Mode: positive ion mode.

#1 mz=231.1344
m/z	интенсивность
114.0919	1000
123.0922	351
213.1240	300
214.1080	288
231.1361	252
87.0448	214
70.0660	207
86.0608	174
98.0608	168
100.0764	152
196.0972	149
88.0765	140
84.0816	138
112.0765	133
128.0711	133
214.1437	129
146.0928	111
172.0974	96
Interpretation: Ion formula C10H19N2O4+; adduct and structure open. Eluted at 0.9 min.
Peak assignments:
  231.1361: C10H19N2O4+ precursor
  214.1080: C10H16NO4+ (NH3 lost)
  213.1240: C10H17N2O3+ (H2O lost)
  196.0972: C10H14NO3+ (H2O + NH3 lost)
  172.0974: C8H14NO3+ (C2H5NO lost)
  128.0711: C6H10NO2+
  123.0922: C7H11N2+
  114.0919: C6H12NO+
  112.0765: C6H10NO+
  100.0764: C5H10NO+
  98.0608: C5H8NO+
  88.0765: C4H10NO+
  87.0448: C4H7O2+
  86.0608: C4H8NO+
  84.0816: C5H10N+
  70.0660: C4H8N+

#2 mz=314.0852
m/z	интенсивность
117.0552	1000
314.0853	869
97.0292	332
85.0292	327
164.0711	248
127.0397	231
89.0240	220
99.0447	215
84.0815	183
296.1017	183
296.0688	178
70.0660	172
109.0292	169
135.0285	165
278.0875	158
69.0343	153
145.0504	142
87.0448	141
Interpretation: Ion formula C11H17NNaO8+; adduct and structure open. Another ion of the same compound would help confirm this. Eluted at 0.8 min.
Peak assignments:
  314.0853: C11H17NNaO8+ precursor
  278.0875: C10H16NO8+ (CHNa lost)
  164.0711: C9H10NO2+
  145.0504: C6H9O4+
  127.0397: C6H7O3+
  117.0552: C5H9O3+
  109.0292: C6H5O2+
  99.0447: C5H7O2+
  97.0292: C5H5O2+
  89.0240: C3H5O3+
  87.0448: C4H7O2+
  85.0292: C4H5O2+
  84.0815: C5H10N+
  70.0660: C4H8N+
  69.0343: C4H5O+

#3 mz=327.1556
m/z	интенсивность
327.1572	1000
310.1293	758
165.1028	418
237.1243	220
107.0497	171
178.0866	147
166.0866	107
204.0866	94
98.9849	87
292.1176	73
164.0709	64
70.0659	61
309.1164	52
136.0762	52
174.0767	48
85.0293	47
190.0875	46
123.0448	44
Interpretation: Ion formula C15H23N2O6+; adduct and structure open. Eluted at 1.0 min.
Peak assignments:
  327.1572: C15H23N2O6+ precursor
  310.1293: C15H20NO6+ (NH3 lost)
  237.1243: C12H17N2O3+ (C3H6O3 lost)
  190.0875: C11H12NO2+
  178.0866: C10H12NO2+
  174.0767: C7H12NO4+
  166.0866: C9H12NO2+
  165.1028: C9H13N2O+
  164.0709: C9H10NO2+
  136.0762: C8H10NO+
  123.0448: C7H7O2+
  107.0497: C7H7O+
  85.0293: C4H5O2+
  70.0659: C4H8N+

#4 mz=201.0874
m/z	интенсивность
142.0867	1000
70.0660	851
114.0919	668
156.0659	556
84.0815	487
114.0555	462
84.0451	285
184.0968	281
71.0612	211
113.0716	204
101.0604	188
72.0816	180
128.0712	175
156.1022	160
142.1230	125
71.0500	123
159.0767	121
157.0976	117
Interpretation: Ion formula C8H13N2O4+; adduct and structure open. Eluted at 1.0 min.
Peak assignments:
  159.0767: C6H11N2O3+ (C2H2O lost)
  157.0976: C7H13N2O2+ (CO2 lost)
  156.0659: C7H10NO3+ (CH3NO lost)
  142.0867: C7H12NO2+ (CHNO2 lost)
  128.0712: C6H10NO2+ (C2H3NO2 lost)
  114.0919: C6H12NO+ (C2HNO3 lost)
  114.0555: C5H8NO2+ (C3H5NO2 lost)
  113.0716: C5H9N2O+ (C3H4O3 lost)
  101.0604: C5H9O2+
  84.0815: C5H10N+
  84.0451: C4H6NO+
  72.0816: C4H10N+
  71.0612: C3H7N2+
  71.0500: C4H7O+
  70.0660: C4H8N+

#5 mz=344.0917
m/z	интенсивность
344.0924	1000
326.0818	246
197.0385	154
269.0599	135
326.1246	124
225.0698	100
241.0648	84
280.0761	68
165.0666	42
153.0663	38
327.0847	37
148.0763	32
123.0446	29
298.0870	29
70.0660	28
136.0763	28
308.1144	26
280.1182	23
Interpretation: Best ion formula, uncertain: C13H18N3O6S+. Eluted at 0.9 min.
Peak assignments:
  344.0924: C13H18N3O6S+ precursor
  326.0818: C13H16N3O5S+ (H2O lost)
  298.0870: C12H16N3O4S+ (CH2O2 lost)
  280.0761: C12H14N3O3S+ (CH2O2 + H2O lost)
  269.0599: C11H13N2O4S+ (C2H5NO2 lost)
  241.0648: C10H13N2O3S+
  225.0698: C10H13N2O2S+
  197.0385: C8H9N2O2S+
  165.0666: C8H9N2O2+
  153.0663: C7H9N2O2+
  148.0763: C9H10NO+
  136.0763: C8H10NO+
  123.0446: C7H7O2+
  70.0660: C4H8N+

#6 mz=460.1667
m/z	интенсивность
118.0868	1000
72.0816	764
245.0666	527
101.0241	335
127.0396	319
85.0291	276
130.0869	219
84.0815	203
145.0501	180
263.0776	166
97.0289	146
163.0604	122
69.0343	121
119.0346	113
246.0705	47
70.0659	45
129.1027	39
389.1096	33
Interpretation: Ion formula C16H30NO14+; adduct and structure open. Eluted at 0.9 min.
Peak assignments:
  263.0776: C10H15O8+
  245.0666: C10H13O7+
  163.0604: C6H11O5+
  145.0501: C6H9O4+
  127.0396: C6H7O3+
  119.0346: C4H7O4+
  101.0241: C4H5O3+
  97.0289: C5H5O2+
  85.0291: C4H5O2+
  69.0343: C4H5O+

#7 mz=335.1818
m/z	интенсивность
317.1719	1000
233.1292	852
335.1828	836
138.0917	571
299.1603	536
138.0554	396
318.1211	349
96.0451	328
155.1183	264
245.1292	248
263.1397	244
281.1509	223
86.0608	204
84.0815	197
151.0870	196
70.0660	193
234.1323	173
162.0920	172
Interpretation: Best formula C14H26N2O7 as [M+H]+; not identified further. Eluted at 0.9 min.
Peak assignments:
  335.1828: C14H27N2O7+ precursor
  317.1719: C14H25N2O6+ (H2O lost)
  281.1509: C14H21N2O4+ (3 H2O lost)
  263.1397: C14H19N2O3+ (H8O4 lost)
  245.1292: C14H17N2O2+ (H10O5 lost)
  233.1292: C13H17N2O2+
  162.0920: C10H12NO+
  155.1183: C8H15N2O+
  151.0870: C8H11N2O+
  138.0917: C8H12NO+
  138.0554: C7H8NO2+
  96.0451: C5H6NO+
  86.0608: C4H8NO+
  84.0815: C5H10N+
  70.0660: C4H8N+

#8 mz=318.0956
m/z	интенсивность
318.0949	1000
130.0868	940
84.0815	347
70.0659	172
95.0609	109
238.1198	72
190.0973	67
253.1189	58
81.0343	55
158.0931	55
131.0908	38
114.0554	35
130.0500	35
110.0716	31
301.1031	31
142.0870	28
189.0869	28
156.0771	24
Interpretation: Likely formula C11H21NO7 ([M+K]+, ion C11H21KNO7+). Another ion of the same compound would help confirm this. Eluted at 0.8 min.
Peak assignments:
  318.0949: C11H21KNO7+ precursor
  130.0868: C6H12NO2+
  84.0815: C5H10N+
  81.0343: C5H5O+
  70.0659: C4H8N+

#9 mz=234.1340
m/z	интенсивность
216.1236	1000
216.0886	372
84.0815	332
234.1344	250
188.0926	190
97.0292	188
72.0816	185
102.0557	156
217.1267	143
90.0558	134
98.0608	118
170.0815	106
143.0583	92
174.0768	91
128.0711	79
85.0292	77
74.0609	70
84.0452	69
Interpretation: Ion formula C10H20NO5+; adduct and structure open. Eluted at 0.8 min.
Peak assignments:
  234.1344: C10H20NO5+ precursor
  216.1236: C10H18NO4+ (H2O lost)
  188.0926: C8H14NO4+ (C2H6O lost)
  174.0768: C7H12NO4+ (C3H8O lost)
  170.0815: C8H12NO3+ (C2H8O2 lost)
  128.0711: C6H10NO2+
  102.0557: C4H8NO2+
  98.0608: C5H8NO+
  97.0292: C5H5O2+
  90.0558: C3H8NO2+
  85.0292: C4H5O2+
  84.0815: C5H10N+
  84.0452: C4H6NO+
  74.0609: C3H8NO+
  72.0816: C4H10N+

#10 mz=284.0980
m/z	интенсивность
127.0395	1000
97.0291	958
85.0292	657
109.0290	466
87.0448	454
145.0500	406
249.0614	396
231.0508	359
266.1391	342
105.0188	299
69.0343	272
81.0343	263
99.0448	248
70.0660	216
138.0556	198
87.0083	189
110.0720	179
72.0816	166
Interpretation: Ion formula C9H18NO9+; adduct and structure open. Eluted at 0.8 min.
Peak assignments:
  249.0614: C9H13O8+ (H2O + NH3 lost)
  231.0508: C9H11O7+ (2 H2O + NH3 lost)
  145.0500: C6H9O4+
  127.0395: C6H7O3+
  109.0290: C6H5O2+
  105.0188: C3H5O4+
  99.0448: C5H7O2+
  97.0291: C5H5O2+
  87.0448: C4H7O2+
  87.0083: C3H3O3+
  85.0292: C4H5O2+
  81.0343: C5H5O+
  69.0343: C4H5O+

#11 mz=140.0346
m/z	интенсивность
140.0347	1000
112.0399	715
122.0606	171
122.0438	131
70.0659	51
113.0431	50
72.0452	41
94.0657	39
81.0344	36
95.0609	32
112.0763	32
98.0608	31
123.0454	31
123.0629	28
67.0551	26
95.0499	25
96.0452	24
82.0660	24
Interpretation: Likely formula C6H5NO3 ([M+H]+, ion C6H6NO3+). Eluted at 1.0 min.
Peak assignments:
  140.0347: C6H6NO3+ precursor
  112.0399: C5H6NO2+ (CO lost)
  81.0344: C5H5O+ (CHNO2 lost)

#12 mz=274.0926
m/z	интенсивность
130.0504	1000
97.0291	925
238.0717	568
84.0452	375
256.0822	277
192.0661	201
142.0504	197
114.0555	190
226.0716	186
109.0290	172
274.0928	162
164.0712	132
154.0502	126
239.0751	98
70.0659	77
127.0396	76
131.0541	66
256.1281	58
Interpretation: Ion formula C11H16NO7+; adduct and structure open. Class: Carboxylic acids and derivatives. Eluted at 0.8 min.
Peak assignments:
  274.0928: C11H16NO7+ precursor
  256.0822: C11H14NO6+ (H2O lost)
  238.0717: C11H12NO5+ (2 H2O lost)
  226.0716: C10H12NO5+ (CH4O2 lost)
  192.0661: C10H10NO3+ (CH6O4 lost)
  164.0712: C9H10NO2+
  154.0502: C7H8NO3+
  142.0504: C6H8NO3+
  130.0504: C5H8NO3+
  127.0396: C6H7O3+
  114.0555: C5H8NO2+
  109.0290: C6H5O2+
  97.0291: C5H5O2+
  84.0452: C4H6NO+
  70.0659: C4H8N+
Candidates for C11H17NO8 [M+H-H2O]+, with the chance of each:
  0.12 N-Fructosyl pyroglutamate, O=C(O)C1CCC(=O)N1CC1(O)OC(CO)C(O)C1O
  0.07 O=C(O)C1CCC(=O)N1CC1(O)OCC(O)C(O)C1O
  0.04 O=C(CN1C(=O)CCC1C(=O)O)C(O)C(O)C(O)CO
  0.77 something else

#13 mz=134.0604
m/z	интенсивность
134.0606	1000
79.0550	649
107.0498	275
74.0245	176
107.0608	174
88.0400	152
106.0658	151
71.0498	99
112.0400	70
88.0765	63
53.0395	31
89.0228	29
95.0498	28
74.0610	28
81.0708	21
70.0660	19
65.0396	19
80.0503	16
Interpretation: Ion formula C8H8NO+; adduct and structure open. Eluted at 1.0 min.
Peak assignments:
  134.0606: C8H8NO+ precursor
  107.0498: C7H7O+ (HCN lost)
  106.0658: C7H8N+ (CO lost)
  95.0498: C6H7O+ (C2HN lost)
  79.0550: C6H7+ (C2HNO lost)
  53.0395: C4H5+ (C4H3NO lost)
Candidates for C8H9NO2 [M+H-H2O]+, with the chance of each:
  0.31 1,2,3,6-Tetrahydrophthalimide, O=C1NC(=O)C2CC=CCC12
  0.04 Phenylglycine, NC(C(=O)O)c1ccccc1
  0.65 something else

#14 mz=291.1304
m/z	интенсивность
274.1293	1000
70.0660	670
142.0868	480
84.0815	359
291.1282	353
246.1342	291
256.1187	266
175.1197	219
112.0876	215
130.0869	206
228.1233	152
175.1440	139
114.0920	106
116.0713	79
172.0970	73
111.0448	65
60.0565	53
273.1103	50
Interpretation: Likely formula C10H18N4O6 ([M+H]+, ion C10H19N4O6+). Eluted at 0.9 min.
Peak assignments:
  291.1282: C10H19N4O6+ precursor
  274.1293: C10H18N4O5+•
  256.1187: C10H16N4O4+•
  228.1233: C9H16N4O3+•
  175.1440: C8H19N2O2+
  175.1197: C6H15N4O2+
  172.0970: C8H14NO3+
  142.0868: C7H12NO2+
  130.0869: C6H12NO2+
  116.0713: C5H10NO2+
  114.0920: C6H12NO+
  112.0876: C5H10N3+
  111.0448: C6H7O2+
  84.0815: C5H10N+
  70.0660: C4H8N+
Candidates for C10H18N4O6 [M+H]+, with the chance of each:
  0.16 Argininosuccinic acid, N=C(NCCCC(N)C(=O)O)NC(CC(=O)O)C(=O)O
  0.08 N2-(3-Carboxy-2-hydroxy-1-oxopropyl)arginine, N=C(N)NCCCC(NC(=O)C(O)CC(=O)O)C(=O)O
  0.07 N=C(N)NCCCC(NC(=O)CC(O)C(=O)O)C(=O)O
  0.69 something else

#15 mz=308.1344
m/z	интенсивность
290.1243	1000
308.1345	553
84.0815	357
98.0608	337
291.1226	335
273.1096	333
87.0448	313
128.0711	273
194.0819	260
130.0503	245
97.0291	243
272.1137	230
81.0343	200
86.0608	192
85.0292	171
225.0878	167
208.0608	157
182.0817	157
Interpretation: Best ion formula, uncertain: C12H22NO8+. Eluted at 0.9 min.
Peak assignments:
  308.1345: C12H22NO8+ precursor
  290.1243: C12H20NO7+ (H2O lost)
  272.1137: C12H18NO6+ (2 H2O lost)
  208.0608: C10H10NO4+
  194.0819: C10H12NO3+
  182.0817: C9H12NO3+
  130.0503: C5H8NO3+
  128.0711: C6H10NO2+
  98.0608: C5H8NO+
  97.0291: C5H5O2+
  87.0448: C4H7O2+
  86.0608: C4H8NO+
  85.0292: C4H5O2+
  84.0815: C5H10N+
  81.0343: C5H5O+

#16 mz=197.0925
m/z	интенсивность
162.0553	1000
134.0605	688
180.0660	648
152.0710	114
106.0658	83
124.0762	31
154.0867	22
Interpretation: Ion formula C9H13N2O3+; adduct and structure open. Eluted at 1.0 min.
Peak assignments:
  180.0660: C9H10NO3+ (NH3 lost)
  162.0553: C9H8NO2+ (H2O + NH3 lost)
  152.0710: C8H10NO2+ (CH3NO lost)
  134.0605: C8H8NO+ (CH5NO2 lost)
  106.0658: C7H8N+ (C2H5NO3 lost)

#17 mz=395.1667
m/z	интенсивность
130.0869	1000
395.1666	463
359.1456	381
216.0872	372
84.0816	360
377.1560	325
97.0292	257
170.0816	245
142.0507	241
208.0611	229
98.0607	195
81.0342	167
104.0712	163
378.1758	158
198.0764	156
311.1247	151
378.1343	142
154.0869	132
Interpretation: Likely formula C15H26N2O10 ([M+H]+, ion C15H27N2O10+). Eluted at 0.9 min.
Peak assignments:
  395.1666: C15H27N2O10+ precursor
  311.1247: C14H19N2O6+ (CH8O4 lost)
  216.0872: C9H14NO5+
  208.0611: C10H10NO4+
  198.0764: C9H12NO4+
  170.0816: C8H12NO3+
  154.0869: C8H12NO2+
  142.0507: C6H8NO3+
  130.0869: C6H12NO2+
  104.0712: C4H10NO2+
  98.0607: C5H8NO+
  97.0292: C5H5O2+
  84.0816: C5H10N+
  81.0342: C5H5O+

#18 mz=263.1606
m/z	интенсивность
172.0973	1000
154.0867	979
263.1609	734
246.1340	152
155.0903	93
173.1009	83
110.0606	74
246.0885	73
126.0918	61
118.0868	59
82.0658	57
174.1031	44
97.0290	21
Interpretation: Likely formula C11H22N2O5 ([M+H]+, ion C11H23N2O5+). Eluted at 1.1 min.
Peak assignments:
  263.1609: C11H23N2O5+ precursor
  246.1340: C11H20NO5+ (NH3 lost)
  172.0973: C8H14NO3+ (C3H9NO2 lost)
  154.0867: C8H12NO2+
  126.0918: C7H12NO+
  118.0868: C5H12NO2+
  110.0606: C6H8NO+
  82.0658: C5H8N+

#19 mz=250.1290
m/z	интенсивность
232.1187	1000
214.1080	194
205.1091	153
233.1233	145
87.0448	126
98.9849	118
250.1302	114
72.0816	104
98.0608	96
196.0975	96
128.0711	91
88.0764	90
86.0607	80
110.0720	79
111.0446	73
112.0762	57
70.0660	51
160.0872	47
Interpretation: Likely formula C10H19NO6 ([M+H]+, ion C10H20NO6+). Eluted at 0.9 min.
Peak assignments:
  250.1302: C10H20NO6+ precursor
  232.1187: C10H18NO5+ (H2O lost)
  214.1080: C10H16NO4+ (2 H2O lost)
  196.0975: C10H14NO3+ (3 H2O lost)
  128.0711: C6H10NO2+
  112.0762: C6H10NO+
  111.0446: C6H7O2+
  98.0608: C5H8NO+
  88.0764: C4H10NO+
  87.0448: C4H7O2+
  86.0607: C4H8NO+
  72.0816: C4H10N+
  70.0660: C4H8N+

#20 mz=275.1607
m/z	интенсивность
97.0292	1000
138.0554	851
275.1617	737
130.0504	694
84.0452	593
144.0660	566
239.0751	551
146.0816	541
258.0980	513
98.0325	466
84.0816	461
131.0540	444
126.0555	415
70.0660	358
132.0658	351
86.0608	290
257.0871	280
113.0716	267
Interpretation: Ion formula C12H23N2O5+; adduct and structure open. Another ion of the same compound would help confirm this. Eluted at 0.8 min.
Peak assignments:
  275.1617: C12H23N2O5+ precursor
  146.0816: C6H12NO3+
  144.0660: C6H10NO3+
  138.0554: C7H8NO2+
  132.0658: C5H10NO3+
  130.0504: C5H8NO3+
  126.0555: C6H8NO2+
  113.0716: C5H9N2O+
  97.0292: C5H5O2+
  86.0608: C4H8NO+
  84.0816: C5H10N+
  84.0452: C4H6NO+
  70.0660: C4H8N+

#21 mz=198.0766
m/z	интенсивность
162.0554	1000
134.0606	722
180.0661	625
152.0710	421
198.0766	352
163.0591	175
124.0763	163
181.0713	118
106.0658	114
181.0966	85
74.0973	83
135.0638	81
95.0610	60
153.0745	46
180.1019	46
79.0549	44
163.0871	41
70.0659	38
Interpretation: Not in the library, but it fragments like Caffeic acid (O=C(O)C=Cc1ccc(O)c(O)c1) offset by +17.0265 = +H3N. That gives C9H12NO4+. The link is tentative. Eluted at 1.0 min.
Peak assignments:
  198.0766: C9H12NO4+ precursor
  180.0661: C9H10NO3+ (H2O lost)
  162.0554: C9H8NO2+ (2 H2O lost)
  152.0710: C8H10NO2+ (CH2O2 lost)
  134.0606: C8H8NO+ (CH2O2 + H2O lost)
  124.0763: C7H10NO+ (C2H2O3 lost)
  106.0658: C7H8N+ (C2H4O4 lost)
  79.0549: C6H7+

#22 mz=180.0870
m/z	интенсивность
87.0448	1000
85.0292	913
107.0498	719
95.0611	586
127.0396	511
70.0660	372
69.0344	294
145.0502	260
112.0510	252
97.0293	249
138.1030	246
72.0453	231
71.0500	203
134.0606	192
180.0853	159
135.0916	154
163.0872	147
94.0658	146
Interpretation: Ion formula C6H14NO5+; adduct and structure open. Eluted at 0.9 min.
Peak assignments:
  145.0502: C6H9O4+ (H2O + NH3 lost)
  127.0396: C6H7O3+ (2 H2O + NH3 lost)
  97.0293: C5H5O2+ (CH9NO3 lost)
  87.0448: C4H7O2+ (C2H7NO3 lost)
  85.0292: C4H5O2+ (C2H9NO3 lost)
  72.0453: C3H6NO+
  71.0500: C4H7O+
  70.0660: C4H8N+
  69.0344: C4H5O+

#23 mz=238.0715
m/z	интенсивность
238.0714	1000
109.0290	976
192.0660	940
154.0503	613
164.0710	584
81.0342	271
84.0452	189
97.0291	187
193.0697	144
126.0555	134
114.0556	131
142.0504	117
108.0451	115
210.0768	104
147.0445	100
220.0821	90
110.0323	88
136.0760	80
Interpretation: Ion formula C11H12NO5+; adduct and structure open. Class: Carboxylic acids and derivatives. Eluted at 0.8 min.
Peak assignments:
  238.0714: C11H12NO5+ precursor
  210.0768: C10H12NO4+ (CO lost)
  192.0660: C10H10NO3+ (CH2O2 lost)
  164.0710: C9H10NO2+ (C2H2O3 lost)
  154.0503: C7H8NO3+ (C4H4O2 lost)
  147.0445: C9H7O2+ (C2H5NO3 lost)
  142.0504: C6H8NO3+ (C5H4O2 lost)
  136.0760: C8H10NO+
  126.0555: C6H8NO2+
  114.0556: C5H8NO2+
  109.0290: C6H5O2+
  108.0451: C6H6NO+
  97.0291: C5H5O2+
  84.0452: C4H6NO+
  81.0342: C5H5O+

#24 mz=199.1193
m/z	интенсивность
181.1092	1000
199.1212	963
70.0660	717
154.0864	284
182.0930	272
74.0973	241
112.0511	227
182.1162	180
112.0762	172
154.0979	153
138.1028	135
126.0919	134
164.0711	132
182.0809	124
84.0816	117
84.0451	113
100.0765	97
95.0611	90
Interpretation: Ion formula C8H15N4O2+; adduct and structure open. Eluted at 0.8 min.
Peak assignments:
  199.1212: C8H15N4O2+ precursor
  182.1162: C8H14N4O+•
  182.0930: C8H12N3O2+ (NH3 lost)
  181.1092: C8H13N4O+ (H2O lost)
  154.0979: C7H12N3O+ (CH3NO lost)
  138.1028: C7H12N3+ (CH3NO2 lost)
  126.0919: C7H12NO+ (CH3N3O lost)
  112.0762: C6H10NO+ (C2H5N3O lost)
  112.0511: C4H6N3O+ (C4H9NO lost)
  100.0765: C5H10NO+ (C3H5N3O lost)
  95.0611: C5H7N2+
  84.0816: C5H10N+
  84.0451: C4H6NO+
  74.0973: C4H12N+
  70.0660: C4H8N+

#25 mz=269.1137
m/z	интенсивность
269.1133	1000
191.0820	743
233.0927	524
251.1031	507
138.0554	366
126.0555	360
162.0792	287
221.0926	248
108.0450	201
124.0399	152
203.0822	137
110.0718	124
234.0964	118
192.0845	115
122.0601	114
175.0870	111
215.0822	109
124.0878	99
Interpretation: Ion formula C12H17N2O5+; adduct and structure open. Eluted at 0.9 min.
Peak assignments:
  269.1133: C12H17N2O5+ precursor
  251.1031: C12H15N2O4+ (H2O lost)
  233.0927: C12H13N2O3+ (2 H2O lost)
  221.0926: C11H13N2O3+ (CH4O2 lost)
  215.0822: C12H11N2O2+ (3 H2O lost)
  203.0822: C11H11N2O2+ (CH6O3 lost)
  191.0820: C10H11N2O2+ (C2H6O3 lost)
  175.0870: C10H11N2O+ (C2H6O4 lost)
  162.0792: C9H10N2O+•
  138.0554: C7H8NO2+
  126.0555: C6H8NO2+
  124.0399: C6H6NO2+
  122.0601: C7H8NO+
  108.0450: C6H6NO+

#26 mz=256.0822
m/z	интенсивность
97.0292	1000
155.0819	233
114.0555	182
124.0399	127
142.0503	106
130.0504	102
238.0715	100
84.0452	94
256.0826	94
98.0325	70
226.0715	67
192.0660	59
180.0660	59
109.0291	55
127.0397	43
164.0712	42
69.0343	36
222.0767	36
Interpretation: Ion formula C11H14NO6+; adduct and structure open. Class: Carboxylic acids and derivatives. Eluted at 0.8 min.
Peak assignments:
  256.0826: C11H14NO6+ precursor
  238.0715: C11H12NO5+ (H2O lost)
  226.0715: C10H12NO5+ (CH2O lost)
  192.0660: C10H10NO3+ (CH2O2 + H2O lost)
  180.0660: C9H10NO3+ (C2H4O3 lost)
  164.0712: C9H10NO2+ (C2H4O4 lost)
  142.0503: C6H8NO3+
  130.0504: C5H8NO3+
  127.0397: C6H7O3+
  124.0399: C6H6NO2+
  114.0555: C5H8NO2+
  109.0291: C6H5O2+
  97.0292: C5H5O2+
  84.0452: C4H6NO+

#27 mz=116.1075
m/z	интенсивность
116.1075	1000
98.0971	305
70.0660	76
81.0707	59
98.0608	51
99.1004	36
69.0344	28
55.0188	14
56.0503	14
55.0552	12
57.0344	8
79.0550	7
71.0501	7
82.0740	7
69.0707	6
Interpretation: Ion formula C6H14NO+; adduct and structure open. Eluted at 1.0 min.
Peak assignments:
  116.1075: C6H14NO+ precursor
  98.0971: C6H12N+ (H2O lost)
  81.0707: C6H9+ (H2O + NH3 lost)
  70.0660: C4H8N+ (C2H6O lost)
  56.0503: C3H6N+ (C3H8O lost)
  55.0552: C4H7+ (C2H7NO lost)
  55.0188: C3H3O+ (C3H11N lost)

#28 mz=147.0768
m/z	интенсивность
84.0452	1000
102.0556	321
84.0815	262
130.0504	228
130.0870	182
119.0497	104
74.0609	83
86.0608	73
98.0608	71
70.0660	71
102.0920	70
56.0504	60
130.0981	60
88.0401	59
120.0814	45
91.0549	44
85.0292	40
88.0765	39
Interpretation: Likely formula C5H10N2O3 ([M+H]+, ion C5H11N2O3+). Eluted at 1.1 min.
Peak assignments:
  130.0504: C5H8NO3+ (NH3 lost)
  102.0556: C4H8NO2+ (CH3NO lost)
  88.0401: C3H6NO2+ (C2H5NO lost)
  86.0608: C4H8NO+ (CH3NO2 lost)
  84.0452: C4H6NO+ (CH5NO2 lost)
  74.0609: C3H8NO+ (C2H3NO2 lost)
  70.0660: C4H8N+ (CH3NO3 lost)
  56.0504: C3H6N+ (C2H5NO3 lost)

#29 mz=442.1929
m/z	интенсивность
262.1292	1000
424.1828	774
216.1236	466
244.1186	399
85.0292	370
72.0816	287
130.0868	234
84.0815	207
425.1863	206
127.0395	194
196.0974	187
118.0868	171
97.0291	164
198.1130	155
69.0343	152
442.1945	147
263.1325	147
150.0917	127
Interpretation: Ion formula C17H32NO12+; adduct and structure open. Eluted at 1.0 min.
Peak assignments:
  442.1945: C17H32NO12+ precursor
  424.1828: C17H30NO11+ (H2O lost)
  262.1292: C11H20NO6+
  244.1186: C11H18NO5+
  216.1236: C10H18NO4+
  198.1130: C10H16NO3+
  196.0974: C10H14NO3+
  150.0917: C9H12NO+
  130.0868: C6H12NO2+
  127.0395: C6H7O3+
  118.0868: C5H12NO2+
  97.0291: C5H5O2+
  85.0292: C4H5O2+
  84.0815: C5H10N+
  72.0816: C4H10N+
  69.0343: C4H5O+

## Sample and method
Species: Cyrtopodium glutiniferum
Mass spectrometer: Q Exactive Plus
Preparation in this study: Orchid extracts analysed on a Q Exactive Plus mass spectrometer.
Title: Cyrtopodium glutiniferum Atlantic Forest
